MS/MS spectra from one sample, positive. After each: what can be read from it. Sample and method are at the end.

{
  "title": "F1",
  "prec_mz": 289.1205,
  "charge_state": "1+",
  "ms2": {"94.0586": 3, "99.0416": 2, "109.0277": [4, "C6H5O2+"], "110.0256": 2, "111.0493": 2, "115.0553": [4, "C9H7+"], "123.0914": [2, "C7H11N2+"], "140.0896": 2, "157.0805": 2, "167.0726": 2, "181.0864": [2, "C10H13O3+"], "182.0879": 4, "183.0972": 2, "253.0967": [3, "C15H13N2O2+ loss of 2 H2O"], "270.0711": 2, "271.1067": [30, "C15H15N2O3+ loss of H2O"], "272.1176": [5, "C15H16N2O3+•"], "273.1723": 2, "274.0663": 3, "287.1292": 4, "287.2464": 2, "289.1183": [100, "C15H17N2O4+ precursor"]}
}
C15H17N2O4+; most likely C15H16N2O4 as [M+H]+. No structure assigned. (p = 0.90). RT 322 s.
Chance of each structure for C15H16N2O4 [M+H]+: Apaziquone, Cn1c(C=CCO)c(CO)c2c1C(=O)C=C(N1CC1)C2=O, p=0.25; none of these, p=0.75

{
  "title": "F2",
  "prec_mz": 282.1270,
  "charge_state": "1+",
  "ms2": {"115.0547": 3, "265.0984": [100, "C16H13N2O2+ loss of NH3"], "266.1010": 30, "282.1253": [14, "C16H16N3O2+ precursor"]}
}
Composition C16H16N3O2+; not identified further. (p = 0.97). RT 378 s.

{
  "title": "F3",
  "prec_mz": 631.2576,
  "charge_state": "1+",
  "ms2": {"253.1005": 3, "270.1150": 5, "271.1251": 4, "298.1213": 100, "299.1232": 21, "316.1308": [93, "C16H18N3O4+"], "317.1304": [14, "C20H17N2O2+"]}
}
Composition C32H35N6O8+; not identified further. (p = 0.98). RT 400 s.

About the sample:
Mass spectrometer: micrOTOF-Q II
Preparation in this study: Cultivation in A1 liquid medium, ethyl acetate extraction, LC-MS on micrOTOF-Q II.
This injection: medium: A1 liquid medium; material: culture extract; extract: ethyl acetate; run type: medium control
Title: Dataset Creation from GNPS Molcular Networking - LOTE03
